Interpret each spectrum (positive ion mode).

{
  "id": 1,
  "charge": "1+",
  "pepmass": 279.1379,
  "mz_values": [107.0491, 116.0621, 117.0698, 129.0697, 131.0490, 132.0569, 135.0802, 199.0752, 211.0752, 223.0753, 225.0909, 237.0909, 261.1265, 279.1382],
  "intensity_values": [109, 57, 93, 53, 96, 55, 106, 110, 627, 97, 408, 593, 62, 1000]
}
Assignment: The ion is C19H19O2+. Confidence 0.99. tR 165 s.
Peaks: 279.1382 C19H19O2+ (precursor); 261.1265 C19H17O+ (H2O lost); 237.0909 C16H13O2+ (C3H6 lost); 225.0909 C15H13O2+ (C4H6 lost); 223.0753 C15H11O2+ (C4H8 lost); 211.0752 C14H11O2+ (C5H8 lost); 199.0752 C13H11O2+ (C6H8 lost); 131.0490 C9H7O+; 129.0697 C10H9+; 117.0698 C9H9+; 107.0491 C7H7O+

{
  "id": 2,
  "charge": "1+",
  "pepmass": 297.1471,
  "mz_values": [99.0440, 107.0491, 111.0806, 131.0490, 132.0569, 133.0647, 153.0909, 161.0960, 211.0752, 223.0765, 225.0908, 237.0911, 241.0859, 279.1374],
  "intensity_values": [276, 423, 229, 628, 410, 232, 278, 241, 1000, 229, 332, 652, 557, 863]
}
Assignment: C19H21O3+; most likely C19H20O3 as [M+H]+. No structure assigned. Confidence 0.94. tR 165 s.
Ranked candidates for C19H20O3 [M+H]+: 6% Acerogenin L, O=C1CCCCc2ccc(cc2)Oc2cc(ccc2O)CC1; 4% Oc1ccc2cc1Oc1ccc(cc1)CCC(O)CCC=C2 (in silico); 90% something else
Peaks: 279.1374 C19H19O2+ (H2O lost); 241.0859 C15H13O3+ (C4H8 lost); 237.0911 C16H13O2+ (C3H8O lost); 225.0908 C15H13O2+ (C4H8O lost); 211.0752 C14H11O2+ (C5H10O lost); 161.0960 C11H13O+; 153.0909 C9H13O2+; 133.0647 C9H9O+; 132.0569 C9H8O+•; 131.0490 C9H7O+; 111.0806 C7H11O+; 107.0491 C7H7O+; 99.0440 C5H7O2+

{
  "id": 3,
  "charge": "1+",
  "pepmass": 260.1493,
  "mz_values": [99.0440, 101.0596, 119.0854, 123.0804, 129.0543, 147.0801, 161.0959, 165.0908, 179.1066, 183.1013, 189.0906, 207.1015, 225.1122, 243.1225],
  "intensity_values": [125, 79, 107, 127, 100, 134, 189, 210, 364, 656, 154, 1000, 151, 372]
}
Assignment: C12H22NO5+; most likely C12H18O5 as [M+NH4]+. No structure assigned. Confidence 0.99. tR 166 s.
Ranked candidates for C12H18O5 [M+NH4]+: 9% O=C(O)CC1CCC2OC3CC2(CCC3O)O1; 4% 8-hydroxy-2,7-dimethyldeca-2,4-dienedioic acid, CC(=CC=CCC(C)C(O)CC(=O)O)C(=O)O; 87% something else
Peaks: 243.1225 C12H19O5+ (NH3 lost); 225.1122 C12H17O4+ (H2O + NH3 lost); 207.1015 C12H15O3+ (2 H2O + NH3 lost); 189.0906 C12H13O2+ (H9NO3 lost); 183.1013 C10H15O3+ (C2H7NO2 lost); 179.1066 C11H15O2+ (CH7NO3 lost); 165.0908 C10H13O2+ (C2H9NO3 lost); 161.0959 C11H13O+ (CH9NO4 lost); 147.0801 C10H11O+; 129.0543 C6H9O3+; 119.0854 C9H11+; 101.0596 C5H9O2+; 99.0440 C5H7O2+

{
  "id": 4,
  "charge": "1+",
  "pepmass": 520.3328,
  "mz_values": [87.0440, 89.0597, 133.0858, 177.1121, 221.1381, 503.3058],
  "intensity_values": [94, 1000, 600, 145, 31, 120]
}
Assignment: [M+NH4]+ of undecaethylene glycol (C22H46O12); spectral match. O(CCOCCOCCO)CCOCCOCCOCCOCCOCCOCCOCCO A positional isomer or stereoisomer could give the same spectrum. Class: Organic oxygen compounds > Organooxygen compounds. tR 166 s.
Peaks: 503.3058 C22H47O12+ (NH3 lost); 221.1381 C10H21O5+ (piece *CCOCCOCCOCCOCCO); 177.1121 C8H17O4+ (piece *CCOCCOCCOCCO); 133.0858 C6H13O3+ (piece *CCOCCOCCO); 89.0597 C4H9O2+ (piece *CCOCCO); 87.0440 C4H7O2+

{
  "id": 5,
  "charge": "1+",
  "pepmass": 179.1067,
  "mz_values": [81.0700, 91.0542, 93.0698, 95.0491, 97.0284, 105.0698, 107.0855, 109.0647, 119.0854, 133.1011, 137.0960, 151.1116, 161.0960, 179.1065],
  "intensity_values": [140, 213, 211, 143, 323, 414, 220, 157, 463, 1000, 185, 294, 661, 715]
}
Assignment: The ion is C11H15O2+. Confidence 1.00. tR 168 s.
Peaks: 179.1065 C11H15O2+ (precursor); 161.0960 C11H13O+ (H2O lost); 151.1116 C10H15O+ (CO lost); 137.0960 C9H13O+ (C2H2O lost); 133.1011 C10H13+ (CH2O2 lost); 119.0854 C9H11+ (C2H4O2 lost); 109.0647 C7H9O+ (C4H6O lost); 107.0855 C8H11+ (C3H4O2 lost); 105.0698 C8H9+ (C3H6O2 lost); 97.0284 C5H5O2+ (C6H10 lost); 95.0491 C6H7O+ (C5H8O lost); 93.0698 C7H9+ (C4H6O2 lost); 91.0542 C7H7+ (C4H8O2 lost); 81.0700 C6H9+ (C5H6O2 lost)

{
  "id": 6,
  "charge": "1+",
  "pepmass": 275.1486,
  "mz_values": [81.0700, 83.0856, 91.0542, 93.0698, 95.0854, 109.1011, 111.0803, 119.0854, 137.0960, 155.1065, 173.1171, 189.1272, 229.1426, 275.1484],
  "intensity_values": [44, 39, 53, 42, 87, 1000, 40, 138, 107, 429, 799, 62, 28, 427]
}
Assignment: Tentative composition C13H23O6+. Confidence 0.88. tR 168 s.
Peaks: 275.1484 C13H23O6+ (precursor); 173.1171 C9H17O3+; 155.1065 C9H15O2+; 137.0960 C9H13O+; 119.0854 C9H11+; 109.1011 C8H13+; 95.0854 C7H11+; 93.0698 C7H9+; 91.0542 C7H7+; 81.0700 C6H9+

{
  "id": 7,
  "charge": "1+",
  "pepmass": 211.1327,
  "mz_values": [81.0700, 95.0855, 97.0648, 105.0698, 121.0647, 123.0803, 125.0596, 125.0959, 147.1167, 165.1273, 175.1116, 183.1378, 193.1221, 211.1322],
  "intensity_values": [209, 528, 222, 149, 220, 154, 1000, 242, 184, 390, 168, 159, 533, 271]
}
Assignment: Level 3: related to the [M+H-H2O]+ ion of 5-(6-Methyl-6-hydroxyheptyl)furan-2(5H)-one, CC(C)(O)CCCCCC1C=CC(=O)O1, with +O (+15.9949 Da). 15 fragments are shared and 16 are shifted. Ion formula C12H19O3+. Treat the relationship as a lead only. tR 168 s.
Peaks: 211.1322 C12H19O3+ (precursor); 193.1221 C12H17O2+ (H2O lost); 175.1116 C12H15O+ (2 H2O lost); 165.1273 C11H17O+ (CH2O2 lost); 147.1167 C11H15+ (CH2O2 + H2O lost); 125.0596 C7H9O2+ (C5H10O lost); 121.0647 C8H9O+ (C4H10O2 lost); 105.0698 C8H9+; 97.0648 C6H9O+; 95.0855 C7H11+; 81.0700 C6H9+

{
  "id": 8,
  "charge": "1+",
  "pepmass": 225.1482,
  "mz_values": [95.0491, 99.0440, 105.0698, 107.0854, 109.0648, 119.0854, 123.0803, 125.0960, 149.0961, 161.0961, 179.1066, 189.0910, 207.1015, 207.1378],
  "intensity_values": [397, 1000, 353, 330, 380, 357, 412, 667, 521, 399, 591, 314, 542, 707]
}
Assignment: The ion is C13H21O3+. Confidence 1.00. tR 169 s.
Peaks: 207.1378 C13H19O2+ (H2O lost); 179.1066 C11H15O2+ (C2H6O lost); 161.0961 C11H13O+ (C2H8O2 lost); 149.0961 C10H13O+ (C3H8O2 lost); 119.0854 C9H11+; 109.0648 C7H9O+; 107.0854 C8H11+; 105.0698 C8H9+; 99.0440 C5H7O2+; 95.0491 C6H7O+

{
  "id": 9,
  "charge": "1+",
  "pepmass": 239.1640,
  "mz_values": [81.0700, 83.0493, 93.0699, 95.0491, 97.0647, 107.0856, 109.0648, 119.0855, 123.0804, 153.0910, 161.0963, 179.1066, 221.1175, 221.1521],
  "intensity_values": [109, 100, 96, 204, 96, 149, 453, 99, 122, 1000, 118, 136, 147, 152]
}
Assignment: The ion is C14H23O3+. Confidence 1.00. tR 170 s.
Peaks: 179.1066 C11H15O2+ (C3H8O lost); 161.0963 C11H13O+ (C3H10O2 lost); 153.0910 C9H13O2+ (C5H10O lost); 119.0855 C9H11+; 109.0648 C7H9O+; 107.0856 C8H11+; 97.0647 C6H9O+; 95.0491 C6H7O+; 93.0699 C7H9+; 83.0493 C5H7O+; 81.0700 C6H9+

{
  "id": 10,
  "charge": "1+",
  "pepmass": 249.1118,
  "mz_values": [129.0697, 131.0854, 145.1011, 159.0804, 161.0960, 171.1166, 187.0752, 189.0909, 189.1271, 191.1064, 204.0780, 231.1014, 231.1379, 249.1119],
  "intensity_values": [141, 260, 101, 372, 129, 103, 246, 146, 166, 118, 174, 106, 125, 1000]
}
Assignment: The ion is C14H17O4+. Confidence 1.00. tR 171 s.
Peaks: 249.1119 C14H17O4+ (precursor); 231.1014 C14H15O3+ (H2O lost); 204.0780 C12H12O3+•; 191.1064 C12H15O2+ (C2H2O2 lost); 189.0909 C12H13O2+ (C2H4O2 lost); 187.0752 C12H11O2+ (C2H6O2 lost); 171.1166 C13H15+ (CH2O4 lost); 161.0960 C11H13O+ (C3H4O3 lost); 159.0804 C11H11O+ (C3H6O3 lost); 145.1011 C11H13+; 131.0854 C10H11+; 129.0697 C10H9+

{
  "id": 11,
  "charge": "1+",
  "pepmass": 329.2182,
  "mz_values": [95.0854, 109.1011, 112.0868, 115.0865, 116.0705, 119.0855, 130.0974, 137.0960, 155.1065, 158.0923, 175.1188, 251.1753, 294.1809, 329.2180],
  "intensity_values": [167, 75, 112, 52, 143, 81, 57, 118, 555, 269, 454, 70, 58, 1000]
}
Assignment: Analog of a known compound (CCCC=CC(=O)NC(CCCNC(=N)N)C(=O)O); mass difference +58.0419, +C3H6O. 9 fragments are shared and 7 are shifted. That gives C15H28N4O4 ([M+H]+). Treat the relationship as a lead only. tR 171 s.
Peaks: 329.2180 C15H29N4O4+ (precursor); 251.1753 C14H23N2O2+ (CH6N2O2 lost); 175.1188 C6H15N4O2+; 158.0923 C6H12N3O2+; 155.1065 C9H15O2+; 137.0960 C9H13O+; 130.0974 C5H12N3O+; 116.0705 C5H10NO2+; 115.0865 C5H11N2O+; 112.0868 C5H10N3+

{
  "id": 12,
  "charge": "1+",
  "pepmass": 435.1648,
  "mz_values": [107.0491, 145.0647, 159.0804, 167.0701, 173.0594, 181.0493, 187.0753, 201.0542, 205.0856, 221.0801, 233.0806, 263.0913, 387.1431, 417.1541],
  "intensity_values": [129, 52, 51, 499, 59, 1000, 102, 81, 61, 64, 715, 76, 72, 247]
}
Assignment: C22H27O9+; most likely C22H26O9 as [M+H]+. No structure assigned. Likely class: Furanoid lignans. Confidence 0.99. tR 173 s.
Ranked candidates for C22H26O9 [M+H]+: 45% Ciwujiatone, COc1cc(C(=O)C2COC(c3cc(OC)c(O)c(OC)c3)C2CO)cc(OC)c1O; 3% COc1cc(C2OCC3C2COC3(O)c2cc(OC)c(O)c(OC)c2)cc(OC)c1O (in silico); 52% something else
Peaks: 417.1541 C22H25O8+ (H2O lost); 387.1431 C21H23O7+ (CH4O2 lost); 263.0913 C14H15O5+; 233.0806 C13H13O4+; 221.0801 C12H13O4+; 205.0856 C12H13O3+; 201.0542 C12H9O3+; 187.0753 C12H11O2+; 181.0493 C9H9O4+; 173.0594 C11H9O2+; 167.0701 C9H11O3+; 159.0804 C11H11O+; 145.0647 C10H9O+; 107.0491 C7H7O+

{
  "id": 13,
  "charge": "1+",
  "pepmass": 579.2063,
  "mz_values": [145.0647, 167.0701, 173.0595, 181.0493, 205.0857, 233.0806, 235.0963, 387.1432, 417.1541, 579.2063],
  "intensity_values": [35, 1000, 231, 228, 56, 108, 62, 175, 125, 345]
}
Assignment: The ion is C28H35O13+. Likely class: Lignan glycosides. Confidence 1.00. tR 173 s.
Ranked candidates for C28H36O14 [M+H-H2O]+: 15% COc1cc(C2OCC3(OC4OC(CO)C(O)C(O)C4O)C(c4cc(OC)c(O)c(OC)c4)OCC23)cc(OC)c1O; 85% something else
Peaks: 579.2063 C28H35O13+ (precursor); 417.1541 C22H25O8+; 387.1432 C21H23O7+; 235.0963 C13H15O4+; 233.0806 C13H13O4+; 205.0857 C12H13O3+; 181.0493 C9H9O4+; 173.0595 C11H9O2+; 167.0701 C9H11O3+

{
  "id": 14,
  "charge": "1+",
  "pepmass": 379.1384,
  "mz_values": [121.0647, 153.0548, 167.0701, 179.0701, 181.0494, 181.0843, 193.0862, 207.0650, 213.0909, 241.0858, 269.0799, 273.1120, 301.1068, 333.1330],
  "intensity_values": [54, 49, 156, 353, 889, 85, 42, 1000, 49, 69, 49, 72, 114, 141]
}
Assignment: The ion is C19H23O8+. Confidence 1.00. tR 173 s.
Peaks: 333.1330 C18H21O6+ (CH2O2 lost); 301.1068 C17H17O5+ (C2H6O3 lost); 273.1120 C16H17O4+; 269.0799 C16H13O4+; 241.0858 C15H13O3+; 213.0909 C14H13O2+; 207.0650 C11H11O4+; 193.0862 C11H13O3+; 181.0494 C9H9O4+; 179.0701 C10H11O3+; 167.0701 C9H11O3+; 153.0548 C8H9O3+; 121.0647 C8H9O+

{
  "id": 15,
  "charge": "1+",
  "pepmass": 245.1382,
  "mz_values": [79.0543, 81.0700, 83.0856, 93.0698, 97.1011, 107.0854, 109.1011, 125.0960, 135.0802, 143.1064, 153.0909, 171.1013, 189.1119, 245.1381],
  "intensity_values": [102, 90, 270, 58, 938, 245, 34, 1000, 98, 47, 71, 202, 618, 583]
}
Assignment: The ion is C12H21O5+. Confidence 0.99. tR 174 s.
Peaks: 245.1381 C12H21O5+ (precursor); 189.1119 C9H17O4+ (C3H4O lost); 171.1013 C9H15O3+ (C3H6O2 lost); 153.0909 C9H13O2+ (C3H8O3 lost); 143.1064 C8H15O2+; 107.0854 C8H11+; 97.1011 C7H13+; 93.0698 C7H9+; 83.0856 C6H11+; 81.0700 C6H9+; 79.0543 C6H7+

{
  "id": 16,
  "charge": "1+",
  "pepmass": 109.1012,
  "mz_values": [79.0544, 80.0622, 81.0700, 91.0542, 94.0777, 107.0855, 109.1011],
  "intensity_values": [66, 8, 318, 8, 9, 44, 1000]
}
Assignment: The ion is C8H13+. Confidence 1.00. tR 174 s.
Peaks: 109.1011 C8H13+ (precursor); 81.0700 C6H9+ (C2H4 lost); 79.0544 C6H7+ (C2H6 lost)

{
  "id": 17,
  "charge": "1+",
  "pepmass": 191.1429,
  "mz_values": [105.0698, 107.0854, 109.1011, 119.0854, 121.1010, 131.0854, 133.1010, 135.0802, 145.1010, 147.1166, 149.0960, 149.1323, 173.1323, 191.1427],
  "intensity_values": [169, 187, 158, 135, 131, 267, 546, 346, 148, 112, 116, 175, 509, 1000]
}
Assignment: The ion is C13H19O+. Confidence 1.00. tR 174 s.
Peaks: 191.1427 C13H19O+ (precursor); 173.1323 C13H17+ (H2O lost); 149.1323 C11H17+ (C2H2O lost); 149.0960 C10H13O+ (C3H6 lost); 147.1166 C11H15+ (C2H4O lost); 145.1010 C11H13+ (C2H6O lost); 133.1010 C10H13+ (C3H6O lost); 131.0854 C10H11+ (C3H8O lost); 119.0854 C9H11+ (C4H8O lost); 109.1011 C8H13+ (C5H6O lost); 107.0854 C8H11+ (C5H8O lost); 105.0698 C8H9+ (C5H10O lost)

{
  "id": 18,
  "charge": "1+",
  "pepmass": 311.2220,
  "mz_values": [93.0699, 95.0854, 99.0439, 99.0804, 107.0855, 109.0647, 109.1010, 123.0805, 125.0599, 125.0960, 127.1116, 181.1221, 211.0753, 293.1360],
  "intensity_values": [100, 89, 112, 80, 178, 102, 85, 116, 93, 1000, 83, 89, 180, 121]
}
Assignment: The ion is C18H31O4+. Confidence 1.00. tR 175 s.
Peaks: 181.1221 C11H17O2+; 127.1116 C8H15O+; 125.0599 C7H9O2+; 109.1010 C8H13+; 109.0647 C7H9O+; 107.0855 C8H11+; 99.0804 C6H11O+; 99.0439 C5H7O2+; 95.0854 C7H11+; 93.0699 C7H9+

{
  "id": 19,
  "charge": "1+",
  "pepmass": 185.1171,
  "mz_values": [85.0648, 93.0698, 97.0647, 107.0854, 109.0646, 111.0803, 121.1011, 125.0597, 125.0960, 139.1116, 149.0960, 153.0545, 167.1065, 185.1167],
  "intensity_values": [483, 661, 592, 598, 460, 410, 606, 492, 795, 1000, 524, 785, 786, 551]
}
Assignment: The ion is C10H17O3+. Confidence 0.99. tR 176 s.
Peaks: 185.1167 C10H17O3+ (precursor); 167.1065 C10H15O2+ (H2O lost); 149.0960 C10H13O+ (2 H2O lost); 139.1116 C9H15O+ (CH2O2 lost); 125.0597 C7H9O2+ (C3H8O lost); 111.0803 C7H11O+ (C3H6O2 lost); 109.0646 C7H9O+ (C3H8O2 lost); 107.0854 C8H11+ (C2H6O3 lost); 97.0647 C6H9O+ (C4H8O2 lost); 93.0698 C7H9+ (C3H8O3 lost); 85.0648 C5H9O+

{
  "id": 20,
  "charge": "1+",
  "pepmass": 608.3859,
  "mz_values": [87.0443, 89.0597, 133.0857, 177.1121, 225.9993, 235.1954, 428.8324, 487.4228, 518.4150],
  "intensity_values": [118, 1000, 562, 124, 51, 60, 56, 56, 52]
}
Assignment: C26H54O14, seen as [M+NH4]+; assigned to HO-PEG13-OH, OCCOCCOCCOCCOCCOCCOCCOCCOCCOCCOCCOCCOCCO. Likely class: Organooxygen compounds. Confidence 0.96. tR 177 s.
Ranked candidates for C26H54O14 [M+NH4]+: 96% HO-PEG13-OH, OCCOCCOCCOCCOCCOCCOCCOCCOCCOCCOCCOCCOCCO; 4% something else
Peaks: 177.1121 C8H17O4+ (piece *CCOCCOCCOCCO); 133.0857 C6H13O3+ (piece *CCOCCOCCO); 89.0597 C4H9O2+ (piece *CCOCCO); 87.0443 C4H7O2+

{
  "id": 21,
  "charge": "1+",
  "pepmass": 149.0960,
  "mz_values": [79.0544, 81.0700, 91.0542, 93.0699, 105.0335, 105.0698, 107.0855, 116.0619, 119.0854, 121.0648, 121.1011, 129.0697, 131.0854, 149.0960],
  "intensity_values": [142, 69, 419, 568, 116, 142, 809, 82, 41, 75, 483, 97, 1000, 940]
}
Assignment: The ion is C10H13O+. Confidence 1.00. tR 177 s.
Peaks: 149.0960 C10H13O+ (precursor); 131.0854 C10H11+ (H2O lost); 121.0648 C8H9O+ (C2H4 lost); 119.0854 C9H11+ (CH2O lost); 107.0855 C8H11+ (C2H2O lost); 105.0698 C8H9+ (C2H4O lost); 105.0335 C7H5O+ (C3H8 lost); 93.0699 C7H9+ (C3H4O lost); 91.0542 C7H7+ (C3H6O lost); 81.0700 C6H9+ (C4H4O lost); 79.0544 C6H7+ (C4H6O lost)

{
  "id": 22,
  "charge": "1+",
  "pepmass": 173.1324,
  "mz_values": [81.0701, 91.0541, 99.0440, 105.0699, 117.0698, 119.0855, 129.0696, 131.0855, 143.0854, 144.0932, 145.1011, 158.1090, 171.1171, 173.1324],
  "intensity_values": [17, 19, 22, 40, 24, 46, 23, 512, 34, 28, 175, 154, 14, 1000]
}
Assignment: The ion is C13H17+. Confidence 1.00. tR 177 s.
Peaks: 173.1324 C13H17+ (precursor); 158.1090 C12H14+•; 145.1011 C11H13+ (C2H4 lost); 143.0854 C11H11+ (C2H6 lost); 131.0855 C10H11+ (C3H6 lost); 129.0696 C10H9+ (C3H8 lost); 119.0855 C9H11+ (C4H6 lost); 117.0698 C9H9+ (C4H8 lost); 105.0699 C8H9+ (C5H8 lost)

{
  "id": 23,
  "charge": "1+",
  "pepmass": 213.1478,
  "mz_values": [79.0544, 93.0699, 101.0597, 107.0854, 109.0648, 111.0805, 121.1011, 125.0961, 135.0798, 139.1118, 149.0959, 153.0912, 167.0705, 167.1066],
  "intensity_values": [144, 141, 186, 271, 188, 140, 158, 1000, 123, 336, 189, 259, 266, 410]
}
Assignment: The ion is C12H21O3+. Confidence 0.99. tR 178 s.
Peaks: 167.1066 C10H15O2+ (C2H6O lost); 153.0912 C9H13O2+ (C3H8O lost); 149.0959 C10H13O+ (C2H8O2 lost); 139.1118 C9H15O+ (C3H6O2 lost); 111.0805 C7H11O+; 109.0648 C7H9O+; 107.0854 C8H11+; 101.0597 C5H9O2+; 93.0699 C7H9+; 79.0544 C6H7+

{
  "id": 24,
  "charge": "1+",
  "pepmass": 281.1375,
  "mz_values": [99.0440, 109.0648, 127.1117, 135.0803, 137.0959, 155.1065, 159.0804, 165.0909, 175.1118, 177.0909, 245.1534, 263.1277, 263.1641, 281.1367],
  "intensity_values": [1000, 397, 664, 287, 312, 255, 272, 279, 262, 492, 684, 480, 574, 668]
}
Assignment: The ion is C15H21O5+. Confidence 1.00. tR 178 s.
Peaks: 281.1367 C15H21O5+ (precursor); 263.1277 C15H19O4+ (H2O lost); 177.0909 C11H13O2+; 175.1118 C12H15O+; 165.0909 C10H13O2+; 159.0804 C11H11O+; 155.1065 C9H15O2+; 137.0959 C9H13O+; 127.1117 C8H15O+; 109.0648 C7H9O+; 99.0440 C5H7O2+

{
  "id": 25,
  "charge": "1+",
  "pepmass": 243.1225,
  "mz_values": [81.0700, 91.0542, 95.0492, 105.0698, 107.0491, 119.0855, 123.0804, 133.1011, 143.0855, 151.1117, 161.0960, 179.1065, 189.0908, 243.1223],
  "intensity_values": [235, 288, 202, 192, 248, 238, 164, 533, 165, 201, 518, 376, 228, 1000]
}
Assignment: The ion is C12H19O5+. Confidence 1.00. tR 179 s.
Peaks: 243.1223 C12H19O5+ (precursor); 189.0908 C12H13O2+ (3 H2O lost); 179.1065 C11H15O2+ (CH2O2 + H2O lost); 161.0960 C11H13O+ (CH6O4 lost); 151.1117 C10H15O+ (C2H4O4 lost); 143.0855 C11H11+; 133.1011 C10H13+; 119.0855 C9H11+; 107.0491 C7H7O+; 105.0698 C8H9+; 95.0492 C6H7O+; 91.0542 C7H7+; 81.0700 C6H9+

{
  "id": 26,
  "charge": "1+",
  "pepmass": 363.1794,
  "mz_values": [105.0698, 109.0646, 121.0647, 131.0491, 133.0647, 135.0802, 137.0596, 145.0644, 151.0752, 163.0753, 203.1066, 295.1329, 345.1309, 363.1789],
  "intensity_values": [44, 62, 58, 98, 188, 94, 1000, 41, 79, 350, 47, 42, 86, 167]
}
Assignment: The ion is C20H27O6+. Confidence 1.00. tR 179 s.
Peaks: 363.1789 C20H27O6+ (precursor); 295.1329 C19H19O3+ (CH8O3 lost); 203.1066 C13H15O2+; 163.0753 C10H11O2+; 151.0752 C9H11O2+; 145.0644 C10H9O+; 137.0596 C8H9O2+; 133.0647 C9H9O+; 131.0491 C9H7O+; 121.0647 C8H9O+; 109.0646 C7H9O+; 105.0698 C8H9+

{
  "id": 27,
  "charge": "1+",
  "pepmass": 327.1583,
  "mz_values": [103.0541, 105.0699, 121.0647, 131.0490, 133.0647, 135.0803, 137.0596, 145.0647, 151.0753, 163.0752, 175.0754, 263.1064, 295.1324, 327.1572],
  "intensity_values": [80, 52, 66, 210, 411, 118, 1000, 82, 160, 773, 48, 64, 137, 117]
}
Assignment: The ion is C20H23O4+. Confidence 1.00. tR 179 s.
Peaks: 327.1572 C20H23O4+ (precursor); 295.1324 C19H19O3+ (CH4O lost); 263.1064 C18H15O2+ (C2H8O2 lost); 175.0754 C11H11O2+; 163.0752 C10H11O2+; 151.0753 C9H11O2+; 145.0647 C10H9O+; 137.0596 C8H9O2+; 133.0647 C9H9O+; 131.0490 C9H7O+; 121.0647 C8H9O+; 105.0699 C8H9+; 103.0541 C8H7+

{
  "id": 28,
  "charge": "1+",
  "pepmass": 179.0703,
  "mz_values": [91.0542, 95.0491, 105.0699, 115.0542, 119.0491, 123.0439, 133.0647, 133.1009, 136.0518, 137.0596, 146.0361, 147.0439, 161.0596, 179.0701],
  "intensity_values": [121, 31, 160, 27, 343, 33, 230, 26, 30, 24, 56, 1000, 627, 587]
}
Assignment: Coniferyl aldehyde, C10H10O3, [M+H]+, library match (level 2). SMILES COc1cc(C=CC=O)ccc1O A positional isomer or stereoisomer could give the same spectrum. (Benzenoids > Phenols). tR 181 s.
Peaks: 179.0701 C10H11O3+ (precursor); 161.0596 C10H9O2+ (H2O lost); 147.0439 C9H7O2+ coumaroyl acylium; 137.0596 C8H9O2+ (C2H2O lost); 133.0647 C9H9O+ (CH2O2 lost); 123.0439 C7H7O2+ (piece *c1ccc(O)c(OC)c1); 119.0491 C8H7O+ (C2H4O2 lost); 115.0542 C9H7+ (CH2O2 + H2O lost); 105.0699 C8H9+ (C2H2O3 lost); 95.0491 C6H7O+ (C4H4O2 lost); 91.0542 C7H7+ benzyl/tropylium

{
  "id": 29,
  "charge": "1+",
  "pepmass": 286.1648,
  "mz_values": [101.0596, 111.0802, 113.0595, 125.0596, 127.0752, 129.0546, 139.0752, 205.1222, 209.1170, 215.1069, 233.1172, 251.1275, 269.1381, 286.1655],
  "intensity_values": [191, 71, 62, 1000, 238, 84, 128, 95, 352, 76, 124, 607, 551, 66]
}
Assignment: C14H24NO5+; most likely C14H20O5 as [M+NH4]+. No structure assigned. Confidence 0.99. tR 184 s.
Ranked candidates for C14H20O5 [M+NH4]+: 47% CC1(C2CCC(C3(C)CCC(=O)O3)O2)CCC(=O)O1; 53% something else
Peaks: 286.1655 C14H24NO5+ (precursor); 269.1381 C14H21O5+ (NH3 lost); 251.1275 C14H19O4+ (H2O + NH3 lost); 233.1172 C14H17O3+ (2 H2O + NH3 lost); 215.1069 C14H15O2+ (H9NO3 lost); 209.1170 C12H17O3+ (C2H7NO2 lost); 205.1222 C13H17O2+ (CH7NO3 lost); 139.0752 C8H11O2+; 129.0546 C6H9O3+; 127.0752 C7H11O2+; 125.0596 C7H9O2+; 113.0595 C6H9O2+; 111.0802 C7H11O+; 101.0596 C5H9O2+

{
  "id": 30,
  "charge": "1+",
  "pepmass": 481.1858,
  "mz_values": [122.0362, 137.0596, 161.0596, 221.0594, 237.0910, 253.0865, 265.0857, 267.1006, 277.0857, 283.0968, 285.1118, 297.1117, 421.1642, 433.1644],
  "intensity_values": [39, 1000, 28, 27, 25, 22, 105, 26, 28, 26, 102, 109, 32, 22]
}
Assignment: Tentative composition C27H29O8+. Confidence 0.86. tR 184 s.
Peaks: 297.1117 C18H17O4+; 285.1118 C17H17O4+; 265.0857 C17H13O3+; 137.0596 C8H9O2+

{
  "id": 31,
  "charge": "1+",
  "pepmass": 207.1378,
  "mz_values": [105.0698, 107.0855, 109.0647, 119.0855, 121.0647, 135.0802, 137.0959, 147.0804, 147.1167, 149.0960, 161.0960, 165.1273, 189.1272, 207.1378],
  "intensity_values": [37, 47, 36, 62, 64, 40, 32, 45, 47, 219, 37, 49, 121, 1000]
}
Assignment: The ion is C13H19O2+. Confidence 1.00. tR 187 s.
Peaks: 207.1378 C13H19O2+ (precursor); 189.1272 C13H17O+ (H2O lost); 165.1273 C11H17O+ (C2H2O lost); 161.0960 C11H13O+ (C2H6O lost); 149.0960 C10H13O+ (C3H6O lost); 147.1167 C11H15+ (C2H4O2 lost); 147.0804 C10H11O+ (C3H8O lost); 137.0959 C9H13O+ (C4H6O lost); 121.0647 C8H9O+ (C5H10O lost); 119.0855 C9H11+ (C4H8O2 lost); 109.0647 C7H9O+ (C6H10O lost); 107.0855 C8H11+; 105.0698 C8H9+

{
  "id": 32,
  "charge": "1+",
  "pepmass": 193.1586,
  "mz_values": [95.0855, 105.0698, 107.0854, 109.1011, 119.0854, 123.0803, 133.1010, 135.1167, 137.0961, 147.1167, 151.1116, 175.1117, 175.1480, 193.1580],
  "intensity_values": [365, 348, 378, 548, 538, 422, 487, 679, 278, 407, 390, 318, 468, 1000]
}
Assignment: The ion is C13H21O+. Confidence 1.00. tR 187 s.
Peaks: 193.1580 C13H21O+ (precursor); 175.1480 C13H19+ (H2O lost); 151.1116 C10H15O+ (C3H6 lost); 147.1167 C11H15+ (C2H6O lost); 137.0961 C9H13O+ (C4H8 lost); 135.1167 C10H15+ (C3H6O lost); 133.1010 C10H13+ (C3H8O lost); 119.0854 C9H11+ (C4H10O lost); 109.1011 C8H13+ (C5H8O lost); 107.0854 C8H11+ (C5H10O lost); 105.0698 C8H9+ (C5H12O lost); 95.0855 C7H11+ (C6H10O lost)

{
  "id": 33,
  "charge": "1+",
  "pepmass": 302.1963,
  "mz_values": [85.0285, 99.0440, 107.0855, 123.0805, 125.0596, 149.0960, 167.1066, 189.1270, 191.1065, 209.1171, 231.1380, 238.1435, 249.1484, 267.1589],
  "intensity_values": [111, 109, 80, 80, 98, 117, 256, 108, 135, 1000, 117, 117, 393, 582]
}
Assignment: C15H28NO5+; most likely C15H24O5 as [M+NH4]+. No structure assigned. Confidence 0.97. tR 188 s.
Peaks: 267.1589 C15H23O4+ (H2O + NH3 lost); 249.1484 C15H21O3+ (2 H2O + NH3 lost); 238.1435 C13H20NO3+ (C2H8O2 lost); 231.1380 C15H19O2+ (H9NO3 lost); 209.1171 C12H17O3+ (C3H11NO2 lost); 191.1065 C12H15O2+; 189.1270 C13H17O+; 167.1066 C10H15O2+; 149.0960 C10H13O+; 125.0596 C7H9O2+; 107.0855 C8H11+; 99.0440 C5H7O2+; 85.0285 C4H5O2+

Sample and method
Study organism: Homo sapiens
MS platform: Q Exactive
Study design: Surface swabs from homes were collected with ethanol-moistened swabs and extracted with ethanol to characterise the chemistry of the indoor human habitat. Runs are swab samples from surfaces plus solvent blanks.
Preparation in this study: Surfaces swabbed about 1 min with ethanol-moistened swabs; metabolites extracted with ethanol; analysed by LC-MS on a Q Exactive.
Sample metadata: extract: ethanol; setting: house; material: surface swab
Dataset: Homechem LCMS data
Keywords: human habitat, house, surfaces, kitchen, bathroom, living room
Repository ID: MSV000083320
